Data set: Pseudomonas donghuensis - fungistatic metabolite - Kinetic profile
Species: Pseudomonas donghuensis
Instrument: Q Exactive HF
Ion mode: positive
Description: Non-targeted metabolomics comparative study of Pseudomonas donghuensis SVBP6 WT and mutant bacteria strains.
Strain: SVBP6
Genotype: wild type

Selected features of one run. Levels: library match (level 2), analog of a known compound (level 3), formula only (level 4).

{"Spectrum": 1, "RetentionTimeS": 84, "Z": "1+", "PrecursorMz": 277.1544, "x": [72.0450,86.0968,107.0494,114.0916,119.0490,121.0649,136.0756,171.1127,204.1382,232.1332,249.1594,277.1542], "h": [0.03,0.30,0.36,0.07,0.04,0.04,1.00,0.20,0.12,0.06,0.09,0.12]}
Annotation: [M+H]+, C15H20N2O3, CC(C)CC1NC(=O)C(Cc2ccc(O)cc2)NC1=O, Cyclo(Tyr-Leu) [level 2] No standard was run, so an isomer is possible.
Annotated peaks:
  m/z 277.1542 C15H21N2O3+ (precursor)
  m/z 249.1594 C14H21N2O2+ loss of CO
  m/z 232.1332 C14H18NO2+ loss of CH3NO
  m/z 204.1382 C13H18NO+ loss of C2H3NO2
  m/z 171.1127 C8H15N2O2+
  m/z 136.0756 C8H10NO+
  m/z 121.0649 C8H9O+
  m/z 119.0490 C8H7O+
  m/z 114.0916 C6H12NO+
  m/z 107.0494 C7H7O+
  m/z 86.0968 C5H12N+
  m/z 72.0450 C3H6NO+

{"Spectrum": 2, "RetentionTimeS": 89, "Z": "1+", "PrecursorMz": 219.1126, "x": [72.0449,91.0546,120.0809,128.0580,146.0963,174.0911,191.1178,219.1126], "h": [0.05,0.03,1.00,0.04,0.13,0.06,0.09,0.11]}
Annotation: The ion is C12H15N2O2+. Class: Carboxylic acids and derivatives. (p = 1.00).
Annotated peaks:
  m/z 219.1126 C12H15N2O2+ (precursor)
  m/z 191.1178 C11H15N2O+ loss of CO
  m/z 174.0911 C11H12NO+ loss of CH3NO
  m/z 146.0963 C10H12N+ loss of C2H3NO2
  m/z 120.0809 C8H10N+ loss of C4H5NO2
  m/z 72.0449 C3H6NO+
Candidates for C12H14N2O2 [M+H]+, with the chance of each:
  Cyclo(L-Phe-Ala), CC1NC(=O)C(Cc2ccccc2)NC1=O (46%)
  something else (54%)

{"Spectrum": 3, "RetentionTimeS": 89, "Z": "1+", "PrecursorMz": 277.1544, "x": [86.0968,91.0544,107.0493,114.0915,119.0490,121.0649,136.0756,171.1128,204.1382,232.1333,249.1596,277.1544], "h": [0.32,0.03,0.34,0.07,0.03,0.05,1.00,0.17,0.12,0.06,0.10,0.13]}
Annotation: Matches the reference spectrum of Cyclo(Tyr-Leu). Formula C15H20N2O3, ion [M+H]+, structure C1(=O)NC(Cc2ccc(O)cc2)C(=O)NC1CC(C)C. Stereochemistry is not determined.
Annotated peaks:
  m/z 277.1544 C15H21N2O3+ (precursor)
  m/z 249.1596 C14H21N2O2+ loss of CO
  m/z 232.1333 C14H18NO2+ loss of CH3NO
  m/z 204.1382 C13H18NO+ loss of C2H3NO2
  m/z 171.1128 C8H15N2O2+
  m/z 136.0756 C8H10NO+
  m/z 121.0649 C8H9O+
  m/z 119.0490 C8H7O+
  m/z 114.0915 C6H12NO+
  m/z 107.0493 C7H7O+
  m/z 91.0544 C7H7+
  m/z 86.0968 C5H12N+

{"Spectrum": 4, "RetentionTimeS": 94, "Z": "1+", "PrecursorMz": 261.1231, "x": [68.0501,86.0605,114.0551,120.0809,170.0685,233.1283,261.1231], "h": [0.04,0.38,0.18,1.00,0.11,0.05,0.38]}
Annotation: Tentative: cyclo(Phe-4-Hyp) (C14H16N2O3, [M+H]+), O=C1NC(Cc2ccccc2)C(=O)N2CC(O)CC12, or a close isomer. Alternative with the same formula: cyclo(-L-Phe-D-6-Hyp) (O=C1C(Cc2ccccc2)NC(=O)C2(O)CCCN12).
Annotated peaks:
  m/z 261.1231 C14H17N2O3+ (precursor)
  m/z 233.1283 C13H17N2O2+ loss of CO
  m/z 170.0685 C7H10N2O3+•
  m/z 120.0809 C8H10N+
  m/z 114.0551 C5H8NO2+

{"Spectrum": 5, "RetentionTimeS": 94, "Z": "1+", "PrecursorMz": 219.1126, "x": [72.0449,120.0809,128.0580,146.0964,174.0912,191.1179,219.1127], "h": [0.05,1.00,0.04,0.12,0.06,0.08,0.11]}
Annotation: The ion is C12H15N2O2+. Class: Carboxylic acids and derivatives. (p = 1.00).
Annotated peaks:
  m/z 219.1127 C12H15N2O2+ (precursor)
  m/z 191.1179 C11H15N2O+ loss of CO
  m/z 174.0912 C11H12NO+ loss of CH3NO
  m/z 146.0964 C10H12N+ loss of C2H3NO2
  m/z 120.0809 C8H10N+ loss of C4H5NO2
  m/z 72.0449 C3H6NO+
Candidates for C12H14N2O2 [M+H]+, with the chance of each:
  Cyclo(L-Phe-Ala), CC1NC(=O)C(Cc2ccccc2)NC1=O (46%)
  something else (54%)

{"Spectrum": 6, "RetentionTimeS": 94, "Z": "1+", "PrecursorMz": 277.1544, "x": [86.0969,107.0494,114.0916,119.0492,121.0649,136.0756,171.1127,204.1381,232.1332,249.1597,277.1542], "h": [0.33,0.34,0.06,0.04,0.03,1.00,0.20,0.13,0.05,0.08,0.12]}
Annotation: Neutral formula C15H20N2O3 ([M+H]+); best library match Cyclo(Tyr-Leu), SMILES CC(C)CC1NC(=O)C(Cc2ccc(O)cc2)NC1=O. Isomers are not excluded. Belongs to Organic acids and derivatives > Carboxylic acids and derivatives.
Annotated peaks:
  m/z 277.1542 C15H21N2O3+ (precursor)
  m/z 249.1597 C14H21N2O2+ loss of CO
  m/z 232.1332 C14H18NO2+ loss of CH3NO
  m/z 204.1381 C13H18NO+ loss of C2H3NO2
  m/z 171.1127 C8H15N2O2+
  m/z 136.0756 C8H10NO+
  m/z 121.0649 C8H9O+
  m/z 119.0492 C8H7O+
  m/z 114.0916 C6H12NO+
  m/z 107.0494 C7H7O+
  m/z 86.0969 C5H12N+

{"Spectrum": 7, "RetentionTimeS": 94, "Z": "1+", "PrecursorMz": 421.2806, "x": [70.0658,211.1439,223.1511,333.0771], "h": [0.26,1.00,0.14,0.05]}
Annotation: The ion is C22H37N4O4+. Class: Carboxylic acids and derivatives. (p = 0.99).
Annotated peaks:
  m/z 211.1439 C11H19N2O2+
  m/z 70.0658 C4H8N+

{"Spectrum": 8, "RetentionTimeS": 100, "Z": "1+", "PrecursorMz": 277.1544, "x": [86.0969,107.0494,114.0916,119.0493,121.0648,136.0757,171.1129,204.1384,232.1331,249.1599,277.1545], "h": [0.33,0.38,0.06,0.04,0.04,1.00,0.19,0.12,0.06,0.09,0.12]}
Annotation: [M+H]+, C15H20N2O3, CC(C)CC1NC(=O)C(Cc2ccc(O)cc2)NC1=O, Cyclo(Tyr-Leu) [level 2] Regioisomers cannot be ruled out by MS2. Class: Organic acids and derivatives / Carboxylic acids and derivatives.
Annotated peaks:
  m/z 277.1545 C15H21N2O3+ (precursor)
  m/z 249.1599 C14H21N2O2+ loss of CO
  m/z 232.1331 C14H18NO2+ loss of CH3NO
  m/z 204.1384 C13H18NO+ loss of C2H3NO2
  m/z 171.1129 C8H15N2O2+
  m/z 136.0757 C8H10NO+
  m/z 121.0648 C8H9O+
  m/z 119.0493 C8H7O+
  m/z 114.0916 C6H12NO+
  m/z 107.0494 C7H7O+
  m/z 86.0969 C5H12N+

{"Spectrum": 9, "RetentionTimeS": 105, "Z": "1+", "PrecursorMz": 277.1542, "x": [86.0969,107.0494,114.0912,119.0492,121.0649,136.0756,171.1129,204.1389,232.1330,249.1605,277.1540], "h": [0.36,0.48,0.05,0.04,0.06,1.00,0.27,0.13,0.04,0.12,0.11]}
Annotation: C15H20N2O3, seen as [M+H]+. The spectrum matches Cyclo(Tyr-Leu), CC(C)CC1NC(=O)C(Cc2ccc(O)cc2)NC1=O (MSI level 2). No standard was run, so an isomer is possible. Belongs to Organic acids and derivatives / Carboxylic acids and derivatives.
Annotated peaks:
  m/z 277.1540 C15H21N2O3+ (precursor)
  m/z 249.1605 C14H21N2O2+ loss of CO
  m/z 232.1330 C14H18NO2+ loss of CH3NO
  m/z 204.1389 C13H18NO+ loss of C2H3NO2
  m/z 171.1129 C8H15N2O2+
  m/z 136.0756 C8H10NO+
  m/z 121.0649 C8H9O+
  m/z 119.0492 C8H7O+
  m/z 114.0912 C6H12NO+
  m/z 107.0494 C7H7O+
  m/z 86.0969 C5H12N+

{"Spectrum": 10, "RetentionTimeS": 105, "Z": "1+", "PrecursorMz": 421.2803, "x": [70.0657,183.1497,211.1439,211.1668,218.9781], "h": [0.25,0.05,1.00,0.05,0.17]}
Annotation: The ion is C22H37N4O4+. Class: Carboxylic acids and derivatives. (p = 1.00).
Annotated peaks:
  m/z 211.1439 C11H19N2O2+
  m/z 183.1497 C10H19N2O+
  m/z 70.0657 C4H8N+

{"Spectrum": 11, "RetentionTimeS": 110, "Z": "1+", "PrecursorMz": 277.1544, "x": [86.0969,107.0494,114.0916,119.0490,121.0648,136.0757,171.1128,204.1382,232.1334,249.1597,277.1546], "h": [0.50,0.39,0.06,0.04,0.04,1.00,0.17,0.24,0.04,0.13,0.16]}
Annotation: Neutral formula C15H20N2O3 ([M+H]+); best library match Cyclo(Tyr-Leu), SMILES CC(C)CC1NC(=O)C(Cc2ccc(O)cc2)NC1=O. Isomers are not excluded.
Annotated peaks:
  m/z 277.1546 C15H21N2O3+ (precursor)
  m/z 249.1597 C14H21N2O2+ loss of CO
  m/z 232.1334 C14H18NO2+ loss of CH3NO
  m/z 204.1382 C13H18NO+ loss of C2H3NO2
  m/z 171.1128 C8H15N2O2+
  m/z 136.0757 C8H10NO+
  m/z 121.0648 C8H9O+
  m/z 119.0490 C8H7O+
  m/z 114.0916 C6H12NO+
  m/z 107.0494 C7H7O+
  m/z 86.0969 C5H12N+

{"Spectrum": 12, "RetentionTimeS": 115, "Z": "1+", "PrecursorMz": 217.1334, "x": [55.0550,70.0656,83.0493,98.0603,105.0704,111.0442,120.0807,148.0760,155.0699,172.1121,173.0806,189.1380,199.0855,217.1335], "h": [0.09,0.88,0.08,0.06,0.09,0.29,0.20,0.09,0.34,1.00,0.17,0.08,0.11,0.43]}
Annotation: The ion is C13H17N2O+. (p = 0.98).
Annotated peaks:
  m/z 217.1335 C13H17N2O+ (precursor)
  m/z 189.1380 C12H17N2+ loss of CO
  m/z 172.1121 C12H14N+ loss of CH3NO
  m/z 148.0760 C9H10NO+ loss of C4H7N
  m/z 120.0807 C8H10N+ loss of C5H7NO
  m/z 105.0704 C8H9+
  m/z 98.0603 C5H8NO+
  m/z 83.0493 C5H7O+
  m/z 70.0656 C4H8N+
  m/z 55.0550 C4H7+
